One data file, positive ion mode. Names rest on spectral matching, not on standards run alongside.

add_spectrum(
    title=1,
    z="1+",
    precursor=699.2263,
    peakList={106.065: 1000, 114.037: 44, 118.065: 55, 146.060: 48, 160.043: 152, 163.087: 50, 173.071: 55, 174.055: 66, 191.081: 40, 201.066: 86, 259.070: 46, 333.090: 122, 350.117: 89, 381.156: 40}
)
Likely formula C32H38N6O8S2 ([M+H]+, ion C32H39N6O8S2+). Class: Peptidomimetics. (p = 0.89). Elutes at 8.8 min.
Assigned peaks: 106.065: C7H8N+; 114.037: C5H8NS+; 118.065: C8H8N+; 146.060: C9H8NO+; 160.043: C6H10NO2S+; 163.087: C9H11N2O+; 173.071: C10H9N2O+; 174.055: C10H8NO2+; 191.081: C10H11N2O2+
Structure candidates, most likely first: CC1(C)SC(C(NC(=O)C(N)c2ccccc2)C(=O)NC(C(=O)NC2C(=O)N3C2SC(C)(C)C3C(=O)O)c2ccccc2)NC1C(=O)O as [M+H]+ 0.47; Ampicillin, CC1(C)SC2C(NC(=O)C(N)c3ccccc3)C(=O)N2C1C(=O)O as [2M+H]+ 0.20; other 0.33

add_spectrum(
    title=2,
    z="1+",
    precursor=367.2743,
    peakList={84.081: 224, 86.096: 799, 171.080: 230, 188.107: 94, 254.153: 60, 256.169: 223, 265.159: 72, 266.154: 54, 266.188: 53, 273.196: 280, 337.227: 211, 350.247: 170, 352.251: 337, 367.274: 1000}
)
Likely formula C24H34N2O ([M+H]+, ion C24H35N2O+). (p = 0.73). Elutes at 9.3 min.
Assigned peaks: 84.081: C5H10N+; 86.096: C5H12N+; 171.080: C12H11O+; 188.107: C12H14NO+; 254.153: C17H20NO+; 256.169: C17H22NO+; 265.159: C19H21O+; 266.154: C18H20NO+; 273.196: C17H25N2O+ loss of C7H10; 337.227: C22H29N2O+ loss of C2H6; 350.247: C24H32NO+ loss of NH3; 352.251: C23H32N2O+•; 367.274: precursor

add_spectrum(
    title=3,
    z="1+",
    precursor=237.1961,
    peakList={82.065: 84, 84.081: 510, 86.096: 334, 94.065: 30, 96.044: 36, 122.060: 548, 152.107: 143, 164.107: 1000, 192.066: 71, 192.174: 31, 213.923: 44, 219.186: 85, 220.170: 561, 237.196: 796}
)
Likely formula C14H24N2O ([M+H]+, ion C14H25N2O+). (p = 0.86). Elutes at 8.5 min.
Assigned peaks: 82.065: C5H8N+; 84.081: C5H10N+; 86.096: C5H12N+; 122.060: C7H8NO+; 152.107: C9H14NO+ loss of C5H11N; 164.107: C10H14NO+ loss of C4H11N; 219.186: C14H23N2+ loss of H2O; 220.170: C14H22NO+ loss of NH3; 237.196: precursor

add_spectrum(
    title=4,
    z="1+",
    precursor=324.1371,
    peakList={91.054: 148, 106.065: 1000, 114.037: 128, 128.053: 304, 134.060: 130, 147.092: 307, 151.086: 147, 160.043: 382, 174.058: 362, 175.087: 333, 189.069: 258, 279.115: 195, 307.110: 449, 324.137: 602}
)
The ion is C15H22N3O3S+. Class: Carboxylic acids and derivatives. (p = 1.00). Elutes at 8.4 min.
Assigned peaks: 91.054: C7H7+; 106.065: C7H8N+; 114.037: C5H8NS+; 128.053: C6H10NS+; 134.060: C8H8NO+; 147.092: C9H11N2+; 151.086: C8H11N2O+; 160.043: C6H10NO2S+; 174.058: C7H12NO2S+; 175.087: C10H11N2O+; 189.069: C7H13N2O2S+; 279.115: C14H19N2O2S+ loss of CH3NO; 307.110: C15H19N2O3S+ loss of NH3; 324.137: precursor

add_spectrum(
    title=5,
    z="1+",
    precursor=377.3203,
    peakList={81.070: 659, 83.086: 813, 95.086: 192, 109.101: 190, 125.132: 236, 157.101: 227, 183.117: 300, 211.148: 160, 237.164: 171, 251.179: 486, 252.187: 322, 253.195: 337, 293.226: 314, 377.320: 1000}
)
The ion is C28H41+. Class: Steroids and steroid derivatives. (p = 0.94). Elutes at 9.4 min.
Assigned peaks: 81.070: C6H9+; 83.086: C6H11+; 95.086: C7H11+; 109.101: C8H13+; 125.132: C9H17+; 157.101: C12H13+; 183.117: C14H15+; 211.148: C16H19+; 237.164: C18H21+; 251.179: C19H23+; 252.187: C19H24+•; 253.195: C19H25+; 293.226: C22H29+ loss of C6H12; 377.320: precursor
Structure candidates, most likely first: CC(C)C(C)C=CC(C)C1CCC2C3=CC=C4C=CCCC4(C)C3=CCC21C as [M+H]+ 0.10; 1alpha-hydroxyvitamin D2, C=C1C(=CC=C2CCCC3(C)C2CCC3C(C)C=CC(C)C(C)C)CC(O)CC1O as [M+H-2H2O]+ 0.03; other 0.87

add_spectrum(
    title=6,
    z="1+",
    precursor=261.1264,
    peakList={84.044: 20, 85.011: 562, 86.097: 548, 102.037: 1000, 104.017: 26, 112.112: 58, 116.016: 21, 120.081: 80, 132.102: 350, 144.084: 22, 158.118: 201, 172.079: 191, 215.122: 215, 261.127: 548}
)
Likely formula C11H20N2O3S ([M+H]+, ion C11H21N2O3S+). Class: Carboxylic acids and derivatives. (p = 0.99). Elutes at 8.6 min.
Assigned peaks: 85.011: C4H5S+; 86.097: C5H12N+; 102.037: C4H8NS+; 112.112: C7H14N+; 120.081: C8H10N+; 132.102: C6H14NO2+; 158.118: C8H16NO2+; 172.079: C8H14NOS+ loss of C3H7NO2; 215.122: C10H19N2OS+ loss of CH2O2; 261.127: precursor

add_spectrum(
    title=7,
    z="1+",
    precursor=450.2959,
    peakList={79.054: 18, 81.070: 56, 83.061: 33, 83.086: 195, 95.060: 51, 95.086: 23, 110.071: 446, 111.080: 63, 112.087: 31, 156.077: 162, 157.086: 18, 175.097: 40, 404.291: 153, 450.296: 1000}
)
Likely formula C24H39N3O5 ([M+H]+, ion C24H40N3O5+). Class: Carboxylic acids and derivatives. (p = 0.75). Elutes at 8.8 min.
Assigned peaks: 79.054: C6H7+; 81.070: C6H9+; 83.061: C4H7N2+; 83.086: C6H11+; 95.060: C5H7N2+; 95.086: C7H11+; 110.071: C5H8N3+; 111.080: C7H11O+; 112.087: C5H10N3+; 156.077: C6H10N3O2+; 157.086: C8H13O3+; 175.097: C8H15O4+; 404.291: C23H38N3O3+ loss of CH2O2; 450.296: precursor

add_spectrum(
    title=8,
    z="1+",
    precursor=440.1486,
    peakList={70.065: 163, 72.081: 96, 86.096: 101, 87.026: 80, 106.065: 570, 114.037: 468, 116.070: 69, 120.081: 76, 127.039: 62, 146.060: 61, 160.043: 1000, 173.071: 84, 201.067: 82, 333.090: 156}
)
Likely formula C19H25N3O7S ([M+H]+, ion C19H26N3O7S+). (p = 0.97). Elutes at 8.5 min.
Assigned peaks: 70.065: C4H8N+; 72.081: C4H10N+; 86.096: C5H12N+; 87.026: C4H7S+; 106.065: C7H8N+; 114.037: C5H8NS+; 116.070: C5H10NO2+; 120.081: C8H10N+; 127.039: C6H7O3+; 146.060: C9H8NO+; 160.043: C6H10NO2S+; 173.071: C10H9N2O+; 201.067: C11H9N2O2+; 333.090: C16H17N2O4S+

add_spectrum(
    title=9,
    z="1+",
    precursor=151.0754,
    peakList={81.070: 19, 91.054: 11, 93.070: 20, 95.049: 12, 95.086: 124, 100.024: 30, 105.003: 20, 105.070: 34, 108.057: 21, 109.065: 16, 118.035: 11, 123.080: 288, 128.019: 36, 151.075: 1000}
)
The ion is C9H11O2+. (p = 1.00). Elutes at 8.6 min.
Assigned peaks: 81.070: C6H9+ loss of C3H2O2; 93.070: C7H9+ loss of C2H2O2; 95.049: C6H7O+ loss of C3H4O; 95.086: C7H11+ loss of C2O2; 105.070: C8H9+ loss of CH2O2; 109.065: C7H9O+ loss of C2H2O; 123.080: C8H11O+ loss of CO; 151.075: precursor
Structure candidates for C9H10O2 [M+H]+, most likely first: 2-Ethyl-4-(2-furanyl)-2-propenal, CCC(C=O)=Cc1ccco1 0.12; 2-methyl-3-(3-methylfuran-2-yl)prop-2-enal, CC(C=O)=Cc1occc1C 0.06; other 0.82

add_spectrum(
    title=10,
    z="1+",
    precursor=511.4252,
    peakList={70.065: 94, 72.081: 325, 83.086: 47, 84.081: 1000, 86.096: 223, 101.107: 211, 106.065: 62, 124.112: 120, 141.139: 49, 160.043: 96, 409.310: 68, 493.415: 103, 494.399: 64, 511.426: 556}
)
Tentative composition C33H55N2O2+. (p = 0.80). Elutes at 9.4 min.
Assigned peaks: 70.065: C4H8N+; 72.081: C4H10N+; 83.086: C6H11+; 84.081: C5H10N+; 86.096: C5H12N+; 101.107: C5H13N2+; 106.065: C7H8N+; 124.112: C8H14N+; 141.139: C8H17N2+; 409.310: C28H41O2+; 493.415: C33H53N2O+ loss of H2O; 494.399: C33H52NO2+ loss of NH3; 511.426: precursor

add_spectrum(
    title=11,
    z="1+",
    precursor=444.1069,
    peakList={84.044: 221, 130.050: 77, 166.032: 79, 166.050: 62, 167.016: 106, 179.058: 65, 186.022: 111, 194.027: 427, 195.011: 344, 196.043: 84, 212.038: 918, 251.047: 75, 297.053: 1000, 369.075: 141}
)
Likely formula C17H21N3O9S ([M+H]+, ion C17H22N3O9S+). Class: Carboxylic acids and derivatives. (p = 0.95). Elutes at 8.5 min.
Assigned peaks: 84.044: C4H6NO+; 130.050: C5H8NO3+; 166.032: C8H8NOS+; 166.050: C8H8NO3+; 167.016: C8H7O2S+; 186.022: C7H8NO3S+; 194.027: C9H8NO2S+; 195.011: C9H7O3S+; 196.043: C9H10NO2S+; 212.038: C9H10NO3S+; 297.053: C12H13N2O5S+; 369.075: C15H17N2O7S+ loss of C2H5NO2

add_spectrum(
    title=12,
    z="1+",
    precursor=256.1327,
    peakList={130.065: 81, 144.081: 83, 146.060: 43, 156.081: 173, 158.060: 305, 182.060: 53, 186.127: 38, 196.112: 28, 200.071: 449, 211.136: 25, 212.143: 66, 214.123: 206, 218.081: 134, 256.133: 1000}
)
The ion is C16H18NO2+. (p = 0.99). Elutes at 9.0 min.
Assigned peaks: 130.065: C9H8N+; 144.081: C10H10N+; 146.060: C9H8NO+; 156.081: C11H10N+; 158.060: C10H8NO+ loss of C6H10O; 182.060: C12H8NO+ loss of C4H10O; 186.127: C13H16N+ loss of C3H2O2; 196.112: C14H14N+ loss of C2H4O2; 200.071: C12H10NO2+ loss of C4H8; 212.143: C15H18N+ loss of CO2; 214.123: C14H16NO+ loss of C2H2O; 256.133: precursor

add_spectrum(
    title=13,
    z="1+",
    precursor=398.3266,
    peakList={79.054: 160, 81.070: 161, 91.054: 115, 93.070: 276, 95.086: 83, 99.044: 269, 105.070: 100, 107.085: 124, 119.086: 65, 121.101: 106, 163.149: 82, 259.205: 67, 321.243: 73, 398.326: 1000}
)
The ion is C23H44NO4+. (p = 0.96). Elutes at 9.1 min.
Assigned peaks: 79.054: C6H7+; 81.070: C6H9+; 91.054: C7H7+; 93.070: C7H9+; 95.086: C7H11+; 99.044: C5H7O2+; 105.070: C8H9+; 107.085: C8H11+; 119.086: C9H11+; 121.101: C9H13+; 163.149: C12H19+; 321.243: C20H33O3+ loss of C3H11NO; 398.326: precursor

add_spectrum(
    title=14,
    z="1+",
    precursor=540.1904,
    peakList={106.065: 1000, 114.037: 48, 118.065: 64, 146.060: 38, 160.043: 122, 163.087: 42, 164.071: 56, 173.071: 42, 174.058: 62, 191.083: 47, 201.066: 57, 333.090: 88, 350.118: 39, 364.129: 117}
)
Likely formula C26H29N5O6S ([M+H]+, ion C26H30N5O6S+). Class: Peptidomimetics. (p = 0.96). Elutes at 8.9 min.
Assigned peaks: 106.065: C7H8N+; 114.037: C5H8NS+; 118.065: C8H8N+; 160.043: C6H10NO2S+; 163.087: C9H11N2O+; 164.071: C9H10NO2+; 173.071: C10H9N2O+; 174.058: C7H12NO2S+

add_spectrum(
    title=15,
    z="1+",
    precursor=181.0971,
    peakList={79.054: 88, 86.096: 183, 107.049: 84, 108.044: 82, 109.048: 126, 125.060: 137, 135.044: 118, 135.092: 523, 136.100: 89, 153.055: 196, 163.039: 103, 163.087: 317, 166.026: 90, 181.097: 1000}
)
The ion is C9H13N2O2+. (p = 0.99). Elutes at 8.4 min.
Assigned peaks: 79.054: C6H7+; 107.049: C7H7O+ loss of C2H6N2O; 108.044: C6H6NO+ loss of C3H7NO; 125.060: C7H9O2+ loss of C2H4N2; 135.044: C8H7O2+ loss of CH6N2; 135.092: C8H11N2+ loss of CH2O2; 136.100: C8H12N2+•; 163.087: C9H11N2O+ loss of H2O; 181.097: precursor

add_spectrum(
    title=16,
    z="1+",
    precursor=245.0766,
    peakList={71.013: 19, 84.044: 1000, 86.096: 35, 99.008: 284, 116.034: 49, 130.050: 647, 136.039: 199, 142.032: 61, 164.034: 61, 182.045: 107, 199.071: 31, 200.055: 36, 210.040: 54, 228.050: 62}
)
Likely formula C9H12N2O6 ([M+H]+, ion C9H13N2O6+). Class: Carboxylic acids and derivatives. (p = 0.98). Elutes at 8.5 min.
Assigned peaks: 84.044: C4H6NO+; 99.008: C4H3O3+; 116.034: C4H6NO3+; 130.050: C5H8NO3+; 136.039: C7H6NO2+; 164.034: C8H6NO3+ loss of CH7NO3; 182.045: C8H8NO4+ loss of CH5NO2; 210.040: C9H8NO5+ loss of H2O + NH3; 228.050: C9H10NO6+ loss of NH3
Structure candidates for C9H12N2O6 [M+H]+, most likely first: NC(=O)CCC(NC(=O)C=CC(=O)O)C(=O)O (in silico) 0.17; other 0.83

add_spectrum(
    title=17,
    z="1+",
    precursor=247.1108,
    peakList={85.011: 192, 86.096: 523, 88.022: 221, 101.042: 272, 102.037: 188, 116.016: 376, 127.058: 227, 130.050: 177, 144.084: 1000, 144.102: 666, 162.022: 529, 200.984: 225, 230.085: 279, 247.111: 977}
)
Likely formula C10H18N2O3S ([M+H]+, ion C10H19N2O3S+). Class: Carboxylic acids and derivatives. (p = 0.95). Elutes at 8.8 min.
Assigned peaks: 85.011: C4H5S+; 86.096: C5H12N+; 88.022: C3H6NS+; 101.042: C5H9S+; 102.037: C4H8NS+; 116.016: C4H6NOS+; 127.058: C7H11S+; 130.050: C5H8NO3+; 144.084: C7H14NS+; 144.102: C7H14NO2+; 162.022: C5H8NO3S+ loss of C5H11N; 230.085: C10H16NO3S+ loss of NH3; 247.111: precursor
Structure candidates for C10H18N2O3S [M+H]+, most likely first: CC(C)CC1NC(C(=O)NCC(=O)O)CS1 0.41; CCCCC1NC(C(=O)NCC(=O)O)CS1 (in silico) 0.03; other 0.56

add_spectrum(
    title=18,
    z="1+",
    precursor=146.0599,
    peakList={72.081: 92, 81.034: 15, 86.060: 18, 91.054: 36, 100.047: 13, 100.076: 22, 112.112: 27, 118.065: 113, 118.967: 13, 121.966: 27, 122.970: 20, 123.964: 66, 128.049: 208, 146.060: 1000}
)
The ion is C9H8NO+. (p = 1.00). Elutes at 9.4 min.
Assigned peaks: 81.034: C5H5O+ loss of C4H3N; 91.054: C7H7+ loss of C2HNO; 118.065: C8H8N+ loss of CO; 128.049: C9H6N+ loss of H2O; 146.060: precursor

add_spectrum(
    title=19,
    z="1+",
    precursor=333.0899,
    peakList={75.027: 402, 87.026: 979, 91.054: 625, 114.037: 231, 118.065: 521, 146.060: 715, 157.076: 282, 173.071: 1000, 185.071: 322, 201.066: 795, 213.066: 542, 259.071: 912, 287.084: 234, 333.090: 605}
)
Tentative composition C16H17N2O4S+. (p = 0.69). Elutes at 8.8 min.
Assigned peaks: 75.027: C3H7S+; 87.026: C4H7S+; 91.054: C7H7+; 114.037: C5H8NS+; 118.065: C8H8N+; 146.060: C9H8NO+; 157.076: C10H9N2+; 173.071: C10H9N2O+; 185.071: C11H9N2O+; 201.066: C11H9N2O2+; 213.066: C12H9N2O2+; 259.071: C13H11N2O4+ loss of C3H6S; 287.084: C15H15N2O2S+ loss of CH2O2; 333.090: precursor

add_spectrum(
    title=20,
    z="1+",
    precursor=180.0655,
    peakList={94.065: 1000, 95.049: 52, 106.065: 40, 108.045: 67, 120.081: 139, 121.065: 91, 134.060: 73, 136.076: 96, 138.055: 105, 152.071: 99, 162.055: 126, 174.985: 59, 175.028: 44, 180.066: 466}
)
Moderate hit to 4-Acetamidobenzoic acid, CC(=O)Nc1ccc(C(=O)O)cc1; C9H9NO3 as [M+H]+. The formula is firmer than the structure. (Benzene and substituted derivatives). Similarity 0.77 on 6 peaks. Elutes at 8.5 min.
Assigned peaks: 94.065: C6H8N+ loss of C3H2O3; 134.060: C8H8NO+ loss of CH2O2; 136.076: C8H10NO+ loss of CO2; 138.055: C7H8NO2+ loss of C2H2O; 162.055: C9H8NO2+ loss of H2O; 180.066: precursor

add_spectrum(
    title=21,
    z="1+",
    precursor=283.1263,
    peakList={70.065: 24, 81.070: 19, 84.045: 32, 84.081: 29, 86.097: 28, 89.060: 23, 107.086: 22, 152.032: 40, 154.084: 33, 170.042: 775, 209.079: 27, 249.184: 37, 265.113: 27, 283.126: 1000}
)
Likely formula C11H20N2O5 ([M+Na]+, ion C11H20N2NaO5+). Class: Carboxylic acids and derivatives. (p = 0.98). Elutes at 8.5 min.
Assigned peaks: 84.045: C4H6NO+; 152.032: C5H7NNaO3+; 154.084: C6H13NNaO2+; 170.042: C5H9NNaO4+; 283.126: precursor
Structure candidates for C11H20N2O5 [M+Na]+, most likely first: Isoleucylglutamate, CCC(C)C(N)C(=O)NC(CCC(=O)O)C(=O)O 0.07; Leu-Glu, CC(C)CC(N)C(=O)NC(CCC(=O)O)C(=O)O 0.04; other 0.89

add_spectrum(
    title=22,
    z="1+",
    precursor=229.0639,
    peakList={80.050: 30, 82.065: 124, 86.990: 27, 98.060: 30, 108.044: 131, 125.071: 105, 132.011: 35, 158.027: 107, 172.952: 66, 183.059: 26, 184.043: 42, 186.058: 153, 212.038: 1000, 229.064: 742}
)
The ion is C9H13N2O3S+. Class: Carboxylic acids and derivatives. (p = 0.99). Elutes at 9.3 min.
Assigned peaks: 82.065: C5H8N+; 108.044: C6H6NO+; 125.071: C6H9N2O+; 158.027: C6H8NO2S+ loss of C3H5NO; 184.043: C8H10NO2S+ loss of CH3NO; 186.058: C8H12NO2S+ loss of HNCO; 212.038: C9H10NO3S+ loss of NH3; 229.064: precursor

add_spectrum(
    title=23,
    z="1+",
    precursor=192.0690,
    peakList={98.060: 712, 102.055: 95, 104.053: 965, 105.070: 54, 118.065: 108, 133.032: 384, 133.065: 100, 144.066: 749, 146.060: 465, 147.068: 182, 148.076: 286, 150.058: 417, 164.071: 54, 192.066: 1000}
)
Formula C7H13NO3S, ion [M+H]+. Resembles N-acetyl-dl-methionine (CSCCC(NC(C)=O)C(=O)O) but not peak for peak; possibly an isomer. Ambiguous: CCCC(=O)NC(CS)C(=O)O fits too. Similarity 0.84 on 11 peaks. Elutes at 8.4 min.
Assigned peaks: 98.060: C5H8NO+ loss of C2H6O2S; 102.055: C4H8NO2+ loss of C3H6OS; 104.053: C4H10NS+ loss of C3H4O3; 133.032: C5H9O2S+ loss of C2H5NO; 144.066: C6H10NO3+ loss of CH4S; 150.058: C5H12NO2S+ loss of C2H2O

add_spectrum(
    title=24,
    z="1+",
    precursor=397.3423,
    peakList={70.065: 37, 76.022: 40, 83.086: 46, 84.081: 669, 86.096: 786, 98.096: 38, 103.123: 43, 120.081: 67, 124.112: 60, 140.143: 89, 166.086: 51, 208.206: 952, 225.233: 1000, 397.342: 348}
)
Likely formula C23H44N2O3 ([M+H]+, ion C23H45N2O3+). (p = 0.82). Elutes at 8.5 min.
Assigned peaks: 83.086: C6H11+; 84.081: C5H10N+; 86.096: C5H12N+; 103.123: C5H15N2+; 120.081: C8H10N+; 124.112: C8H14N+; 140.143: C9H18N+; 166.086: C9H12NO2+; 208.206: C14H26N+; 225.233: C14H29N2+; 397.342: precursor

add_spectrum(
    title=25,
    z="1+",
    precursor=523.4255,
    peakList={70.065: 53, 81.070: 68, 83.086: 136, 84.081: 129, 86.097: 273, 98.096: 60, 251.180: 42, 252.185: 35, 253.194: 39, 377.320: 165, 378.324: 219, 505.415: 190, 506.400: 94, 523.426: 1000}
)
Level 4: C34H54N2O2 | [M+H]+. Elutes at 9.4 min.
Assigned peaks: 70.065: C4H8N+; 81.070: C6H9+; 83.086: C6H11+; 84.081: C5H10N+; 86.097: C5H12N+; 98.096: C6H12N+; 251.180: C19H23+; 253.194: C19H25+; 377.320: C28H41+; 378.324: C23H42N2O2+•; 505.415: C34H53N2O+ loss of H2O; 506.400: C34H52NO2+ loss of NH3; 523.426: precursor

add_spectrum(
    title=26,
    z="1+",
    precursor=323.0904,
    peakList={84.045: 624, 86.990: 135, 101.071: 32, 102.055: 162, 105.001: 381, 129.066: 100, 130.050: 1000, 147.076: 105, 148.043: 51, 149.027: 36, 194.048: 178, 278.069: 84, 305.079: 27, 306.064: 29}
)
Likely formula C11H18N2O7S ([M+H]+, ion C11H19N2O7S+). Class: Carboxylic acids and derivatives. (p = 0.99). Elutes at 9.3 min.
Assigned peaks: 84.045: C4H6NO+; 86.990: C3H3OS+; 102.055: C4H8NO2+; 105.001: C3H5O2S+; 129.066: C5H9N2O2+; 130.050: C5H8NO3+; 147.076: C5H11N2O3+; 148.043: C5H10NO2S+; 194.048: C6H12NO4S+; 278.069: C10H16NO6S+ loss of CH3NO
Structure candidates for C11H18N2O7S [M+H]+, most likely first: NC(=O)CCC(NC(=O)C(O)CSCCC(=O)O)C(=O)O (in silico) 0.08; NC(=O)CCC(NC(=O)CCSCC(O)C(=O)O)C(=O)O (in silico) 0.04; other 0.88

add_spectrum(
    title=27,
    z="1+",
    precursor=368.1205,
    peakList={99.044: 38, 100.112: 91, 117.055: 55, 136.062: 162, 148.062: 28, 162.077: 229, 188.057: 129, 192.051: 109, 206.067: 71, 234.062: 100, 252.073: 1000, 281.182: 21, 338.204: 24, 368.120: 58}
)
Likely formula C14H17N5O7 ([M+H]+, ion C14H18N5O7+). Class: Purine nucleosides. (p = 0.98). Elutes at 8.3 min.
Assigned peaks: 100.112: C6H14N+; 117.055: C5H9O3+; 136.062: C5H6N5+; 162.077: C7H8N5+; 188.057: C8H6N5O+; 192.051: C7H6N5O2+; 206.067: C8H8N5O2+; 234.062: C9H8N5O3+; 252.073: C9H10N5O4+; 368.120: precursor
Structure candidates for C14H17N5O7 [M+H]+, most likely first: O=C(O)CC(Nc1ncnc2c1ncn2C1CC(O)C(CO)O1)C(=O)O (in silico) 0.21; other 0.79

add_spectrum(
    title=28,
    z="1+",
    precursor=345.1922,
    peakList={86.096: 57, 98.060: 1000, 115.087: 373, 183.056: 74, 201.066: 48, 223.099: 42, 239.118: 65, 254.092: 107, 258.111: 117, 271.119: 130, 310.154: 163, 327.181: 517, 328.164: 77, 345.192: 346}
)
Tentative composition C18H25N4O3+. (p = 0.86). Elutes at 8.5 min.
Assigned peaks: 86.096: C5H12N+; 98.060: C5H8NO+; 115.087: C5H11N2O+; 183.056: C11H7N2O+; 201.066: C11H9N2O2+; 239.118: C15H15N2O+; 258.111: C13H14N4O2+•; 271.119: C14H15N4O2+ loss of C4H10O; 310.154: C18H20N3O2+ loss of H2O + NH3; 327.181: C18H23N4O2+ loss of H2O; 328.164: C18H22N3O3+ loss of NH3; 345.192: precursor

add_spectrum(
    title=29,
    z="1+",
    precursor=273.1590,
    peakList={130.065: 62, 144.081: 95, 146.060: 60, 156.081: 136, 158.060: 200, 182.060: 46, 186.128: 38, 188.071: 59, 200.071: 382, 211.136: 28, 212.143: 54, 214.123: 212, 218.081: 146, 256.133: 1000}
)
Likely formula C16H20N2O2 ([M+H]+, ion C16H21N2O2+). (p = 0.99). Elutes at 9.0 min.
Assigned peaks: 130.065: C9H8N+; 144.081: C10H10N+; 146.060: C9H8NO+; 156.081: C11H10N+; 158.060: C10H8NO+; 188.071: C11H10NO2+ loss of C5H11N; 200.071: C12H10NO2+ loss of C4H11N; 212.143: C15H18N+ loss of CH3NO2; 214.123: C14H16NO+ loss of C2H5NO; 256.133: C16H18NO2+ loss of NH3
Structure candidates for C16H20N2O2 [M+H]+, most likely first: 7-(3-methylbut-2-enyl)-tryptophan, CC(C)=CCc1cccc2c(CC(N)C(=O)O)c[nH]c12 0.15; CC(C)=CCc1cccc2[nH]cc(CC(N)C(=O)O)c12 0.15; other 0.70

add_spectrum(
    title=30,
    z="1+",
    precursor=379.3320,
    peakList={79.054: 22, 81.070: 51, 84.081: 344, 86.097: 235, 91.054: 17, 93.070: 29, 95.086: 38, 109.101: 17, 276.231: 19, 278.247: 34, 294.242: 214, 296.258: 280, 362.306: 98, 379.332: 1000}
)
The ion is C23H43N2O2+. (p = 0.97). Elutes at 8.7 min.
Assigned peaks: 79.054: C6H7+; 81.070: C6H9+; 84.081: C5H10N+; 86.097: C5H12N+; 91.054: C7H7+; 93.070: C7H9+; 95.086: C7H11+; 109.101: C8H13+; 276.231: C18H30NO+; 278.247: C18H32NO+; 294.242: C18H32NO2+ loss of C5H11N; 296.258: C18H34NO2+ loss of C5H9N; 362.306: C23H40NO2+ loss of NH3; 379.332: precursor

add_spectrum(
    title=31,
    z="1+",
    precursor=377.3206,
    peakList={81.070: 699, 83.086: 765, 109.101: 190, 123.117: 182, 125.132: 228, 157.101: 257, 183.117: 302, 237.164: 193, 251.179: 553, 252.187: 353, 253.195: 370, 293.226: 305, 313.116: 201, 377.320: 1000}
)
The ion is C28H41+. Class: Steroids and steroid derivatives. (p = 0.94). Elutes at 8.8 min.
Assigned peaks: 81.070: C6H9+; 83.086: C6H11+; 109.101: C8H13+; 123.117: C9H15+; 125.132: C9H17+; 157.101: C12H13+; 183.117: C14H15+; 237.164: C18H21+; 251.179: C19H23+; 252.187: C19H24+•; 253.195: C19H25+; 293.226: C22H29+ loss of C6H12; 377.320: precursor
Structure candidates, most likely first: CC(C)C(C)C=CC(C)C1CCC2C3=CC=C4C=CCCC4(C)C3=CCC21C as [M+H]+ 0.10; 1alpha-hydroxyvitamin D2, C=C1C(=CC=C2CCCC3(C)C2CCC3C(C)C=CC(C)C(C)C)CC(O)CC1O as [M+H-2H2O]+ 0.03; other 0.87

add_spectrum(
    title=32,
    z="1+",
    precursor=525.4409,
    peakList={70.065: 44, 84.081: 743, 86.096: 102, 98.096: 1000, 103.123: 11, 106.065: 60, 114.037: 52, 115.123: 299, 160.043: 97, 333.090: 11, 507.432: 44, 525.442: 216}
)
Formula only (level 4): C34H56N2O2, [M+H]+. Elutes at 9.4 min.
Assigned peaks: 70.065: C4H8N+; 84.081: C5H10N+; 86.096: C5H12N+; 98.096: C6H12N+; 106.065: C7H8N+; 115.123: C6H15N2+; 507.432: C34H55N2O+ loss of H2O; 525.442: precursor

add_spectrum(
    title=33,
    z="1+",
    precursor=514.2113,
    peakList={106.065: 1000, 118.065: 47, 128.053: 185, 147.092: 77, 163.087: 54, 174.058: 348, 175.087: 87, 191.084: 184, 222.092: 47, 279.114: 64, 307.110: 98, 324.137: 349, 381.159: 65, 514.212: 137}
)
Likely formula C25H31N5O5S ([M+H]+, ion C25H32N5O5S+). (p = 0.91). Elutes at 8.4 min.
Assigned peaks: 106.065: C7H8N+; 118.065: C8H8N+; 128.053: C6H10NS+; 147.092: C9H11N2+; 163.087: C9H11N2O+; 174.058: C7H12NO2S+; 175.087: C10H11N2O+; 191.084: C7H15N2O2S+; 381.159: C17H25N4O4S+; 514.212: precursor
Structure candidates for C25H31N5O5S [M+H]+, most likely first: CC1(C)SC(CNC(=O)C(NC(=O)CNC(=O)C(N)c2ccccc2)c2ccccc2)NC1C(=O)O (in silico) 0.11; other 0.89

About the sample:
Organism or sample type: Ampelomyces
Mass spectrometer: Q Exactive
Preparation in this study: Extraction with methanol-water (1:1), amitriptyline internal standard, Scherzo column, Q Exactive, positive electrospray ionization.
Sample: time: 1 month; material: fungal Mycelia; extract: methanol-water (1:1); method: Scherzo column, positive ESI, Q Exactive
Data set: Tomato Endophyte Positive Mode
Repository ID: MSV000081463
